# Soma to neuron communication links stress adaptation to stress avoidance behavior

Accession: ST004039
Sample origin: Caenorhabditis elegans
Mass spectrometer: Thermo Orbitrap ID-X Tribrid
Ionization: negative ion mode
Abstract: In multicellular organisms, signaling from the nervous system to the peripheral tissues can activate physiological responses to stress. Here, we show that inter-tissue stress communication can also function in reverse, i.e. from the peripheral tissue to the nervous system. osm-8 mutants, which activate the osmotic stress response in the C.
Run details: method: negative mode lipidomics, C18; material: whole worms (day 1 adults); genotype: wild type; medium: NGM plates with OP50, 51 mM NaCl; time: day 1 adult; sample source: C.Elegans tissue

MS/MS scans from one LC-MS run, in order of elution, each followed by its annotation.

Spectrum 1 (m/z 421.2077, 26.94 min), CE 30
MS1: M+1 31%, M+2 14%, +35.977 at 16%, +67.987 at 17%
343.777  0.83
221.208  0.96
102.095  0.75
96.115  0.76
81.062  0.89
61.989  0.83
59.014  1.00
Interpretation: No annotation.

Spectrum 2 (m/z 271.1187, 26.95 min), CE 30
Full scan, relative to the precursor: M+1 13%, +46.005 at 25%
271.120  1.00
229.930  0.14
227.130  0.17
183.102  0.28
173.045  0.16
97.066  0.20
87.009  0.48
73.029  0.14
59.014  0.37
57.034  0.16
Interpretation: The ion is C13H19O6-.
Fragment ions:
271.120 C13H19O6- (precursor)
183.102 C10H15O3- loss of C3H4O3
173.045 C7H9O5- loss of C6H10O
97.066 C6H9O- loss of C7H10O5
87.009 C3H3O3- loss of C10H16O3
73.029 C3H5O2- loss of C10H14O4
59.014 C2H3O2-
57.034 C3H5O-

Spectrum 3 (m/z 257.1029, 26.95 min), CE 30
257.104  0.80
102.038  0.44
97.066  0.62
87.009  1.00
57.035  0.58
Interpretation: The ion is C12H17O6-.
Ranked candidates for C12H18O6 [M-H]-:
C=CC(=O)OOC(=O)C(C)=CC(O)(O)C(C)(C)C 0.26
none of these 0.74
Fragment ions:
257.104 C12H17O6- (precursor)
97.066 C6H9O- loss of C6H8O5
87.009 C3H3O3- loss of C9H14O3
57.035 C3H5O-

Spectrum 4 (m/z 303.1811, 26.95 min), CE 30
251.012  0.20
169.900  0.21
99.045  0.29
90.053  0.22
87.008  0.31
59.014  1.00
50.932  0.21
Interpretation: The ion is C15H27O6-.
Fragment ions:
99.045 C5H7O2-
87.008 C3H3O3-
59.014 C2H3O2-

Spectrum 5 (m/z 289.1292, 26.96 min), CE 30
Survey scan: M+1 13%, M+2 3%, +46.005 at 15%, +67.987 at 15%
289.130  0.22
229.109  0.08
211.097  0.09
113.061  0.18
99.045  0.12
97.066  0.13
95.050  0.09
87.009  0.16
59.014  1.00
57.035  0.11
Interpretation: The ion is C13H21O7-.
Fragment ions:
289.130 C13H21O7- (precursor)
211.097 C11H15O4- loss of C2H6O3
113.061 C6H9O2- loss of C7H12O5
99.045 C5H7O2- loss of C8H14O5
97.066 C6H9O- loss of C7H12O6
95.050 C6H7O- loss of C7H14O6
87.009 C3H3O3-
59.014 C2H3O2-
57.035 C3H5O-

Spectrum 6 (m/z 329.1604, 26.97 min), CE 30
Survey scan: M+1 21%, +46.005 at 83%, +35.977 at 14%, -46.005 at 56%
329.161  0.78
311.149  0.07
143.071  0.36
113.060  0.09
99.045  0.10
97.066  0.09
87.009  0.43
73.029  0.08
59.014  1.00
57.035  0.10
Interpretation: The ion is C16H25O7-.
Fragment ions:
329.161 C16H25O7- (precursor)
143.071 C7H11O3- loss of C9H14O4
113.060 C6H9O2-
99.045 C5H7O2-
97.066 C6H9O-
87.009 C3H3O3-
73.029 C3H5O2-
59.014 C2H3O2-
57.035 C3H5O-

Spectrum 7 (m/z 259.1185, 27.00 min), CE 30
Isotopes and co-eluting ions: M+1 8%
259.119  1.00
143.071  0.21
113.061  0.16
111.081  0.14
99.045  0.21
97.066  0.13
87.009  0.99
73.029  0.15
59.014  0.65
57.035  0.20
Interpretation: The ion is C12H19O6-.
Fragment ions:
259.119 C12H19O6- (precursor)
143.071 C7H11O3- loss of C5H8O3
113.061 C6H9O2- loss of C6H10O4
111.081 C7H11O- loss of C5H8O5
99.045 C5H7O2- loss of C7H12O4
97.066 C6H9O- loss of C6H10O5
87.009 C3H3O3- loss of C9H16O3
73.029 C3H5O2- loss of C9H14O4
59.014 C2H3O2-
57.035 C3H5O-

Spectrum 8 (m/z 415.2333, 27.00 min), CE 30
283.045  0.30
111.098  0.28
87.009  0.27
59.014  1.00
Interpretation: The ion is C21H35O8-.
Fragment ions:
87.009 C3H3O3-
59.014 C2H3O2-

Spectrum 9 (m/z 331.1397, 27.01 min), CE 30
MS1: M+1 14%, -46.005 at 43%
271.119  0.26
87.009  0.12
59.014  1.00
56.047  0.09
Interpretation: The ion is C15H23O8-.
Fragment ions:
271.119 C13H19O6- loss of C2H4O2
87.009 C3H3O3-
59.014 C2H3O2-

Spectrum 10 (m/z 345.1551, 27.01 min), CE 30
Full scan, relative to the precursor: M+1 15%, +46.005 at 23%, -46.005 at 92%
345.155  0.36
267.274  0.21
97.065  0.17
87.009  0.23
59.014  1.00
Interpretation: The ion is C16H25O8-.
Fragment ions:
345.155 C16H25O8- (precursor)
97.065 C6H9O-
87.009 C3H3O3-
59.014 C2H3O2-

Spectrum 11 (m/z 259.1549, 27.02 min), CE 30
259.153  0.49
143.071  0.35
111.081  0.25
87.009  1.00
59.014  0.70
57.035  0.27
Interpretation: The ion is C13H23O5-.
Fragment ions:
259.153 C13H23O5- (precursor)
143.071 C7H11O3- loss of C6H12O2
111.081 C7H11O- loss of C6H12O4
87.009 C3H3O3- loss of C10H20O2
59.014 C2H3O2-
57.035 C3H5O-

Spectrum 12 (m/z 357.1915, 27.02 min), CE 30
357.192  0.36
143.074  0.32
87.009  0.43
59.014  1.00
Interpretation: The ion is C18H29O7-.
Fragment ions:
357.192 C18H29O7- (precursor)
87.009 C3H3O3-
59.014 C2H3O2-

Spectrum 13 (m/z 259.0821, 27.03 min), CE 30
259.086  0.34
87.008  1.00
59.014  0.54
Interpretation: The ion is C11H15O7-.
Fragment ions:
87.008 C3H3O3- loss of C8H12O4
59.014 C2H3O2-

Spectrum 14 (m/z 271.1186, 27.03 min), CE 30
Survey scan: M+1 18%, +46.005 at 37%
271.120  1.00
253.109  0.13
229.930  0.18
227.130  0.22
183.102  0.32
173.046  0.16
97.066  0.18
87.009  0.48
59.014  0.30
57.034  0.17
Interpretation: The ion is C13H19O6-.
Fragment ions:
271.120 C13H19O6- (precursor)
183.102 C10H15O3- loss of C3H4O3
173.046 C7H9O5- loss of C6H10O
97.066 C6H9O- loss of C7H10O5
87.009 C3H3O3- loss of C10H16O3
59.014 C2H3O2-
57.034 C3H5O-

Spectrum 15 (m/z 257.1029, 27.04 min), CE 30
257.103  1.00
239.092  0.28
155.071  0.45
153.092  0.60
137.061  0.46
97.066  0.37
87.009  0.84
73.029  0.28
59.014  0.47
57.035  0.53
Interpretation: The ion is C12H17O6-.
Fragment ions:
257.103 C12H17O6- (precursor)
239.092 C12H15O5- loss of H2O
155.071 C8H11O3- loss of C4H6O3
153.092 C9H13O2- loss of C3H4O4
137.061 C8H9O2- loss of C4H8O4
97.066 C6H9O- loss of C6H8O5
87.009 C3H3O3- loss of C9H14O3
73.029 C3H5O2- loss of C9H12O4
59.014 C2H3O2- loss of C10H14O4
57.035 C3H5O-

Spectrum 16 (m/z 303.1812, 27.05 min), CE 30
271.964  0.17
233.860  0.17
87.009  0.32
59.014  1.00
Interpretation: The ion is C15H27O6-.
Fragment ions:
87.009 C3H3O3-
59.014 C2H3O2-

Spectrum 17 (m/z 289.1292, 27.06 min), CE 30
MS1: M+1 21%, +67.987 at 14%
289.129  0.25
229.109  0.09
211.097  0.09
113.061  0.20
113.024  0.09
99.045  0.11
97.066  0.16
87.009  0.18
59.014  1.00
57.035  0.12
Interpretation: Best ion formula, uncertain: C13H21O7-.
Fragment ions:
289.129 C13H21O7- (precursor)
229.109 C11H17O5- loss of C2H4O2
211.097 C11H15O4- loss of C2H6O3
113.061 C6H9O2- loss of C7H12O5
113.024 C5H5O3- loss of C8H16O4
99.045 C5H7O2- loss of C8H14O5
97.066 C6H9O- loss of C7H12O6
87.009 C3H3O3-
59.014 C2H3O2-
57.035 C3H5O-

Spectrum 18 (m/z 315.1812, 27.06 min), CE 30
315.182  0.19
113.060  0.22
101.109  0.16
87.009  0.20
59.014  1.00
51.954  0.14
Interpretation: The ion is C16H27O6-.
Fragment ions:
315.182 C16H27O6- (precursor)
113.060 C6H9O2-
87.009 C3H3O3-
59.014 C2H3O2-

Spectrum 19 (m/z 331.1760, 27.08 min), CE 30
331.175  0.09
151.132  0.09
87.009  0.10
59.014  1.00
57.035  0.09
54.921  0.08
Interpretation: The ion is C16H27O7-.
Fragment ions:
331.175 C16H27O7- (precursor)
87.009 C3H3O3-
59.014 C2H3O2-
57.035 C3H5O-

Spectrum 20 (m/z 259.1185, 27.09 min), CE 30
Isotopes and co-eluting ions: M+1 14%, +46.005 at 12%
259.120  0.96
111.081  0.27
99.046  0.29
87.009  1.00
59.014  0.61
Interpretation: The ion is C12H19O6-.
Fragment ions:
259.120 C12H19O6- (precursor)
111.081 C7H11O- loss of C5H8O5
99.046 C5H7O2- loss of C7H12O4
87.009 C3H3O3- loss of C9H16O3
59.014 C2H3O2-

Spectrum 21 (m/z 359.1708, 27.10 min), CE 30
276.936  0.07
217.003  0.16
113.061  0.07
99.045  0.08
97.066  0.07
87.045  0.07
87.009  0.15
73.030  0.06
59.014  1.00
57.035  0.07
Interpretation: The ion is C17H27O8-.
Fragment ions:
113.061 C6H9O2-
99.045 C5H7O2-
97.066 C6H9O-
87.045 C4H7O2-
87.009 C3H3O3-
73.030 C3H5O2-
59.014 C2H3O2-
57.035 C3H5O-

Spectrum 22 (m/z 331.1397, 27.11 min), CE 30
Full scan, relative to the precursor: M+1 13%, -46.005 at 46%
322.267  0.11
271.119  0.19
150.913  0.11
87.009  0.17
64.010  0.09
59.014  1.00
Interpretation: The ion is C15H23O8-.
Fragment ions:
271.119 C13H19O6- loss of C2H4O2
87.009 C3H3O3-
59.014 C2H3O2-

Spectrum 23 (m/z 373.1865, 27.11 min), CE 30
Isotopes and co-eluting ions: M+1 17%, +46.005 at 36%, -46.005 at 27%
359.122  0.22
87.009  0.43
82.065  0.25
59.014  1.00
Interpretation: The ion is C18H29O8-.
Fragment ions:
87.009 C3H3O3-
59.014 C2H3O2-

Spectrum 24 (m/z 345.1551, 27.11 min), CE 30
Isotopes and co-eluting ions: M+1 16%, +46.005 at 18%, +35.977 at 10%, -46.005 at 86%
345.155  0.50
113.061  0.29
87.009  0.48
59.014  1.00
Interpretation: The ion is C16H25O8-.
Fragment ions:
345.155 C16H25O8- (precursor)
113.061 C6H9O2-
87.009 C3H3O3-
59.014 C2H3O2-

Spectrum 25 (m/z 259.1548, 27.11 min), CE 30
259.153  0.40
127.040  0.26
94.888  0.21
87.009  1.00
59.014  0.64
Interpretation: The ion is C13H23O5-.
Fragment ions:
259.153 C13H23O5- (precursor)
127.040 C6H7O3- loss of C7H16O2
87.009 C3H3O3- loss of C10H20O2
59.014 C2H3O2-

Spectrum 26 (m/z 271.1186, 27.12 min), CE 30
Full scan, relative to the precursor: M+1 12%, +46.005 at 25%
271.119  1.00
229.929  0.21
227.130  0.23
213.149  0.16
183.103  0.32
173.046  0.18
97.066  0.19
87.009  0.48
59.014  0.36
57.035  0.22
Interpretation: The ion is C13H19O6-.
Fragment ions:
271.119 C13H19O6- (precursor)
227.130 C12H19O4- loss of CO2
183.103 C10H15O3- loss of C3H4O3
173.046 C7H9O5- loss of C6H10O
97.066 C6H9O- loss of C7H10O5
87.009 C3H3O3- loss of C10H16O3
59.014 C2H3O2-
57.035 C3H5O-

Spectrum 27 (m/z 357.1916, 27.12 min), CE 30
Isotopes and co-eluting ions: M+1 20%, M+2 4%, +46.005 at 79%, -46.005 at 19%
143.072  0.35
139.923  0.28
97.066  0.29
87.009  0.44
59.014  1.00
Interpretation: The ion is C18H29O7-.
Fragment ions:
97.066 C6H9O-
87.009 C3H3O3-
59.014 C2H3O2-

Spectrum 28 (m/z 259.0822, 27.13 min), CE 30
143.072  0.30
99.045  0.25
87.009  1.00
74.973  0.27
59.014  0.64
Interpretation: The ion is C11H15O7-.
Fragment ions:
143.072 C7H11O3- loss of C4H4O4
99.045 C5H7O2- loss of C6H8O5
87.009 C3H3O3- loss of C8H12O4
59.014 C2H3O2-

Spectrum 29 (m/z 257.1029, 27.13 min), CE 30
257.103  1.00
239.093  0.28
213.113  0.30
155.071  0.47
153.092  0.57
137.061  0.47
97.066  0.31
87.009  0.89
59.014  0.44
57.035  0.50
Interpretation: The ion is C12H17O6-.
Fragment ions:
257.103 C12H17O6- (precursor)
239.093 C12H15O5- loss of H2O
213.113 C11H17O4- loss of CO2
155.071 C8H11O3- loss of C4H6O3
153.092 C9H13O2- loss of C3H4O4
137.061 C8H9O2- loss of C4H8O4
97.066 C6H9O- loss of C6H8O5
87.009 C3H3O3- loss of C9H14O3
59.014 C2H3O2- loss of C10H14O4
57.035 C3H5O-

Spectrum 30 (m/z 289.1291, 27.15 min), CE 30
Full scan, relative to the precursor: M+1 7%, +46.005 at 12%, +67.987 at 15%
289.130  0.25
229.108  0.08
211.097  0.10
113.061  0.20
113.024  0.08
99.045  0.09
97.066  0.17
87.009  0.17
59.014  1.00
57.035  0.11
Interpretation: The ion is C13H21O7-.
Fragment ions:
289.130 C13H21O7- (precursor)
229.108 C11H17O5- loss of C2H4O2
211.097 C11H15O4- loss of C2H6O3
113.061 C6H9O2- loss of C7H12O5
113.024 C5H5O3- loss of C8H16O4
99.045 C5H7O2- loss of C8H14O5
97.066 C6H9O- loss of C7H12O6
87.009 C3H3O3-
59.014 C2H3O2-
57.035 C3H5O-

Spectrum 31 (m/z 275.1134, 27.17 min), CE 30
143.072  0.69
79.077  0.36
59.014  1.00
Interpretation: The ion is C12H19O7-.
Fragment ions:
143.072 C7H11O3- loss of C5H8O4
59.014 C2H3O2-

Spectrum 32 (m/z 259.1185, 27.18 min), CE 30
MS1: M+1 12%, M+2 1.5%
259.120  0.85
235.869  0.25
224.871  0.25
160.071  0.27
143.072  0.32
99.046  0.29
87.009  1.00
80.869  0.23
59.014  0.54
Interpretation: The ion is C12H19O6-.
Fragment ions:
259.120 C12H19O6- (precursor)
143.072 C7H11O3- loss of C5H8O3
99.046 C5H7O2- loss of C7H12O4
87.009 C3H3O3- loss of C9H16O3
59.014 C2H3O2-

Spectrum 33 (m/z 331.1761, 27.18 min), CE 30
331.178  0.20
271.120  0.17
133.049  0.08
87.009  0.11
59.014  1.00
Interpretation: The ion is C16H27O7-.
Fragment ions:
331.178 C16H27O7- (precursor)
87.009 C3H3O3-
59.014 C2H3O2-

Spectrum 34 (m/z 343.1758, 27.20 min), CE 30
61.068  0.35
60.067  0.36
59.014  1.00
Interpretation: The ion is C17H27O7-.
Fragment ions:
59.014 C2H3O2-

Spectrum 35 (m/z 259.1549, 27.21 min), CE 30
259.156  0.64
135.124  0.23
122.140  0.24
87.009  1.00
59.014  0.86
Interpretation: The ion is C13H23O5-.
Fragment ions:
259.156 C13H23O5- (precursor)
87.009 C3H3O3- loss of C10H20O2
59.014 C2H3O2-

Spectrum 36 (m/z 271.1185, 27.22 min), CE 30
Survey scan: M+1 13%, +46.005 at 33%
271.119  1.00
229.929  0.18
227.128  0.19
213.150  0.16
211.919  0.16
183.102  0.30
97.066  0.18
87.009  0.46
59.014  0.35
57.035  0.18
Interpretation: The ion is C13H19O6-.
Fragment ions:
271.119 C13H19O6- (precursor)
227.128 C12H19O4- loss of CO2
183.102 C10H15O3- loss of C3H4O3
97.066 C6H9O- loss of C7H10O5
87.009 C3H3O3- loss of C10H16O3
59.014 C2H3O2-
57.035 C3H5O-

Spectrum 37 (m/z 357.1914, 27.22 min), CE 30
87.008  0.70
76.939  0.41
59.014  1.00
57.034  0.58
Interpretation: The ion is C18H29O7-.
Fragment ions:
87.008 C3H3O3-
59.014 C2H3O2-
57.034 C3H5O-

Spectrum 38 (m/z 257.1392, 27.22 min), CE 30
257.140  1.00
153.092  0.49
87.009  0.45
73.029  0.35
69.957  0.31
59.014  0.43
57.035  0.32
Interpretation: The ion is C13H21O5-.
Fragment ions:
257.140 C13H21O5- (precursor)
153.092 C9H13O2- loss of C4H8O3
87.009 C3H3O3- loss of C10H18O2
73.029 C3H5O2- loss of C10H16O3
59.014 C2H3O2- loss of C11H18O3
57.035 C3H5O-
